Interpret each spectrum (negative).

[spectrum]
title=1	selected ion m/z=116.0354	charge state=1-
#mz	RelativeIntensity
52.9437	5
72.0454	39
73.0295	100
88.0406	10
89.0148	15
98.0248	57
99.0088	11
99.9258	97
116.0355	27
Ion formula C4H6NO3-; adduct and structure open. (p = 1.00). It comes off at 304 s. Collision energy 57.
Peak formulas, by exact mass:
- 72.0454 C3H6NO- loss of CO2
- 73.0295 C3H5O2- loss of HNCO
- 88.0406 C3H6NO2- loss of CO
- 98.0248 C4H4NO2- loss of H2O
- 99.0088 C4H3O3- loss of NH3
- 116.0355 C4H6NO3- precursor

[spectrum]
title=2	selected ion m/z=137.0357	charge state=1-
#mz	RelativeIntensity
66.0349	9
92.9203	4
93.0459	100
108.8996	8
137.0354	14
Ion C6H5N2O2-, likely [M-H]- of C6H6N2O2; structure open. (p = 0.98). It comes off at 205 s. Collision energy 57.
Peak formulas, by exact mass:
- 66.0349 C4H4N- loss of C2HNO2
- 93.0459 C5H5N2- loss of CO2
- 137.0354 C6H5N2O2- precursor
Ranked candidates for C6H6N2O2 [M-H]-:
- Urocanic acid, O=C(O)C=Cc1cnc[nH]1: 12%
- 2-aminonicotinic acid, Nc1ncccc1C(=O)O: 6%
- 2-(2H-pyrimidin-5-ylidene)acetic acid, O=C(O)C=C1C=NCN=C1: 5%
- 1H-1,4-diazepine-2-carboxylic acid, O=C(O)C1=CN=CC=CN1: 4%
- not listed: 73%

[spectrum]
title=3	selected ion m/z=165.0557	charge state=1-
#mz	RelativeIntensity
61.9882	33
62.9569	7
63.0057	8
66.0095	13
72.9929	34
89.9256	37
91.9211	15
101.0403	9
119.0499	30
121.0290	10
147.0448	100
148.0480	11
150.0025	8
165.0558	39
Ion formula C9H9O3-; adduct and structure open. (p = 1.00). It comes off at 122 s. Collision energy 57.
Peak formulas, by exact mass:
- 72.9929 C2HO3- loss of C7H8
- 101.0403 C8H5- loss of CH2O2 + H2O
- 119.0499 C8H7O- loss of CH2O2
- 121.0290 C7H5O2- loss of C2H4O
- 147.0448 C9H7O2- loss of H2O
- 165.0558 C9H9O3- precursor

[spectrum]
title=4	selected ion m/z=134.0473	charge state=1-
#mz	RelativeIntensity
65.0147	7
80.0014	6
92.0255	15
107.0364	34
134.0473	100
Ion formula C5H4N5-; adduct and structure open. (p = 1.00). It comes off at 273 s. Collision energy 57.
Peak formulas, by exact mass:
- 65.0147 C3HN2- loss of C2H3N3
- 92.0255 C4H2N3- loss of CH2N2
- 107.0364 C4H3N4- loss of HCN
- 134.0473 C5H4N5- precursor

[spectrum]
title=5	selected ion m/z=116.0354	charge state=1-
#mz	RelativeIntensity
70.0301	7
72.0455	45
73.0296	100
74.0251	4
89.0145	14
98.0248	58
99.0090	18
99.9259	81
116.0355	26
Ion formula C4H6NO3-; adduct and structure open. (p = 1.00). It comes off at 320 s. Collision energy 57.
Peak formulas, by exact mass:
- 70.0301 C3H4NO- loss of CH2O2
- 72.0455 C3H6NO- loss of CO2
- 73.0296 C3H5O2- loss of HNCO
- 74.0251 C2H4NO2- loss of C2H2O
- 98.0248 C4H4NO2- loss of H2O
- 99.0090 C4H3O3- loss of NH3
- 116.0355 C4H6NO3- precursor

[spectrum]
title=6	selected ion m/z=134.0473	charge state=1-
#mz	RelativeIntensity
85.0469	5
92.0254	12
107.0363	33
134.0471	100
Ion formula C5H4N5-; adduct and structure open. (p = 1.00). It comes off at 268 s. Collision energy 57.
Peak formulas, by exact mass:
- 92.0254 C4H2N3- loss of CH2N2
- 107.0363 C4H3N4- loss of HCN
- 134.0471 C5H4N5- precursor

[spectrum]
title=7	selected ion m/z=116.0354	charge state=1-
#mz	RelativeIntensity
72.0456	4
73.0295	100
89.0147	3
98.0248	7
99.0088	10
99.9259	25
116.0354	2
Ion formula C4H6NO3-; adduct and structure open. (p = 1.00). It comes off at 224 s. Collision energy 57.
Peak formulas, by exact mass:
- 73.0295 C3H5O2- loss of HNCO
- 98.0248 C4H4NO2- loss of H2O
- 99.0088 C4H3O3- loss of NH3
- 116.0354 C4H6NO3- precursor

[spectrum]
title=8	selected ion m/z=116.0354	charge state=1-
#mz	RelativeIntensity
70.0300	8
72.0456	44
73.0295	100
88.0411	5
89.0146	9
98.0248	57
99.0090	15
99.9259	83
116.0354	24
Ion formula C4H6NO3-; adduct and structure open. (p = 1.00). It comes off at 339 s. Collision energy 57.
Peak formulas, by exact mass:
- 70.0300 C3H4NO- loss of CH2O2
- 72.0456 C3H6NO- loss of CO2
- 73.0295 C3H5O2- loss of HNCO
- 88.0411 C3H6NO2- loss of CO
- 98.0248 C4H4NO2- loss of H2O
- 99.0090 C4H3O3- loss of NH3
- 116.0354 C4H6NO3- precursor

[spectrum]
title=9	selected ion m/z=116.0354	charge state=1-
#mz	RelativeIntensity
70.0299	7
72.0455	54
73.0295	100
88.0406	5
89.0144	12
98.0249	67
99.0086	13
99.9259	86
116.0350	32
Ion formula C4H6NO3-; adduct and structure open. (p = 1.00). It comes off at 334 s. Collision energy 57.
Peak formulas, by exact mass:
- 70.0299 C3H4NO- loss of CH2O2
- 72.0455 C3H6NO- loss of CO2
- 73.0295 C3H5O2- loss of HNCO
- 88.0406 C3H6NO2- loss of CO
- 98.0249 C4H4NO2- loss of H2O
- 99.0086 C4H3O3- loss of NH3
- 116.0350 C4H6NO3- precursor

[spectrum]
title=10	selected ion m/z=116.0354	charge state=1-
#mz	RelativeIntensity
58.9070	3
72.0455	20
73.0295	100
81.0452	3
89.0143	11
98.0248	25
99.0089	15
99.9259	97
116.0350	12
Ion formula C4H6NO3-; adduct and structure open. (p = 1.00). It comes off at 234 s. Collision energy 57.
Peak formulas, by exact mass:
- 72.0455 C3H6NO- loss of CO2
- 73.0295 C3H5O2- loss of HNCO
- 98.0248 C4H4NO2- loss of H2O
- 99.0089 C4H3O3- loss of NH3
- 116.0350 C4H6NO3- precursor

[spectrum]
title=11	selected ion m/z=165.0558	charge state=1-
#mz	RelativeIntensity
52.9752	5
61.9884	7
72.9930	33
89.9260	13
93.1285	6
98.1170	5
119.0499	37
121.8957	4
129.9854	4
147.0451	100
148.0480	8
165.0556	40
Ion formula C9H9O3-; adduct and structure open. (p = 1.00). It comes off at 118 s. Collision energy 57.
Peak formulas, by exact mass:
- 72.9930 C2HO3- loss of C7H8
- 119.0499 C8H7O- loss of CH2O2
- 147.0451 C9H7O2- loss of H2O
- 165.0556 C9H9O3- precursor

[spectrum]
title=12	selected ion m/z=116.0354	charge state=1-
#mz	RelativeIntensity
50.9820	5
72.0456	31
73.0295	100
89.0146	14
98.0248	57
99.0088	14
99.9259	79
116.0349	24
Ion formula C4H6NO3-; adduct and structure open. (p = 1.00). It comes off at 355 s. Collision energy 57.
Peak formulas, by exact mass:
- 72.0456 C3H6NO- loss of CO2
- 73.0295 C3H5O2- loss of HNCO
- 98.0248 C4H4NO2- loss of H2O
- 99.0088 C4H3O3- loss of NH3
- 116.0349 C4H6NO3- precursor

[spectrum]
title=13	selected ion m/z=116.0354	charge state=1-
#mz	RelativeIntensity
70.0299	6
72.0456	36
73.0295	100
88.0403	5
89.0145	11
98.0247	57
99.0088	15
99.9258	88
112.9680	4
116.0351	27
Ion formula C4H6NO3-; adduct and structure open. (p = 1.00). It comes off at 329 s. Collision energy 57.
Peak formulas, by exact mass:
- 70.0299 C3H4NO- loss of CH2O2
- 72.0456 C3H6NO- loss of CO2
- 73.0295 C3H5O2- loss of HNCO
- 88.0403 C3H6NO2- loss of CO
- 98.0247 C4H4NO2- loss of H2O
- 99.0088 C4H3O3- loss of NH3
- 116.0351 C4H6NO3- precursor

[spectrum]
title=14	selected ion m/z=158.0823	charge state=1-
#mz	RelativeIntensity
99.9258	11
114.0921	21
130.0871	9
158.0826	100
Ion C7H12NO3-, likely [M-H]- of C7H13NO3; structure open. (p = 0.99). It comes off at 341 s. Collision energy 57.
Peak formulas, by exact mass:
- 114.0921 C6H12NO- loss of CO2
- 130.0871 C6H12NO2- loss of CO
- 158.0826 C7H12NO3- precursor
Ranked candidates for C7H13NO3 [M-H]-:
- 3-amino-5-methyl-2-oxohexanoic acid, CC(C)CC(N)C(=O)C(=O)O: 9%
- 2-formamido-4-methylpentanoic acid, CC(C)CC(NC=O)C(=O)O: 9%
- 2-formamido-3-methylpentanoic acid, CCC(C)C(NC=O)C(=O)O: 6%
- 3-amino-4-methyl-2-oxohexanoic acid, CCC(C)C(N)C(=O)C(=O)O: 5%
- 2-(2-methylbutylamino)-2-oxoacetic acid, CCC(C)CNC(=O)C(=O)O: 5%
- not listed: 66%

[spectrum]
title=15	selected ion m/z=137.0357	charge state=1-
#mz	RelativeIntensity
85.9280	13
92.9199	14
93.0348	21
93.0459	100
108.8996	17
Ion C6H5N2O2-, likely [M-H]- of C6H6N2O2; structure open. (p = 0.97). It comes off at 214 s. Collision energy 57.
Peak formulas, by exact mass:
- 93.0459 C5H5N2- loss of CO2
Ranked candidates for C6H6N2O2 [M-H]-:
- Urocanic acid, O=C(O)C=Cc1cnc[nH]1: 17%
- 1H-1,3-diazepine-7-carboxylic acid, O=C(O)C1=CC=CN=CN1: 4%
- 2-aminonicotinic acid, Nc1ncccc1C(=O)O: 3%
- not listed: 76%

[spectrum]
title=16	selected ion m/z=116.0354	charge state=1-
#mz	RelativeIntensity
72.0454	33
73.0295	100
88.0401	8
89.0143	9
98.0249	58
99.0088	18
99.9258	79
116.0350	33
Ion formula C4H6NO3-; adduct and structure open. (p = 1.00). It comes off at 324 s. Collision energy 57.
Peak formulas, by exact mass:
- 72.0454 C3H6NO- loss of CO2
- 73.0295 C3H5O2- loss of HNCO
- 88.0401 C3H6NO2- loss of CO
- 98.0249 C4H4NO2- loss of H2O
- 99.0088 C4H3O3- loss of NH3
- 116.0350 C4H6NO3- precursor

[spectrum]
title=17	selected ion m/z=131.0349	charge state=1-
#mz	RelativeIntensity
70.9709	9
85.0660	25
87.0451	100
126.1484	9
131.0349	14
Ion C5H7O4-, likely [M-H]- of C5H8O4; structure open. (p = 0.95). It comes off at 154 s. Collision energy 57.
Peak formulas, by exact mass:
- 87.0451 C4H7O2- loss of CO2
- 131.0349 C5H7O4- precursor
Ranked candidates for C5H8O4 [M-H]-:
- 2-hydroxy-2-methyl-3-oxobutanoic acid, CC(=O)C(C)(O)C(=O)O: 6%
- 5-hydroxy-3-oxopentanoic acid, O=C(O)CC(=O)CCO: 6%
- Dimethylmalonic acid, CC(C)(C(=O)O)C(=O)O: 5%
- not listed: 83%

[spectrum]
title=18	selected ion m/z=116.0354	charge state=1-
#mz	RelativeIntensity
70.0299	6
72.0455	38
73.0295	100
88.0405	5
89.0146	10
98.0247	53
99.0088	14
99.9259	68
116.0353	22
Ion formula C4H6NO3-; adduct and structure open. (p = 1.00). It comes off at 350 s. Collision energy 57.
Peak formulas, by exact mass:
- 70.0299 C3H4NO- loss of CH2O2
- 72.0455 C3H6NO- loss of CO2
- 73.0295 C3H5O2- loss of HNCO
- 88.0405 C3H6NO2- loss of CO
- 98.0247 C4H4NO2- loss of H2O
- 99.0088 C4H3O3- loss of NH3
- 116.0353 C4H6NO3- precursor

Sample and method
Source given for the study: Eggerthella lenta
MS platform: Thermo Q Exactive HF hybrid Orbitrap
Sample: time: 56; sample: HR_c_TP4i_2; time point: TP4; arg group: HR; material: Bacterial culture supernatant; strain: c
Project: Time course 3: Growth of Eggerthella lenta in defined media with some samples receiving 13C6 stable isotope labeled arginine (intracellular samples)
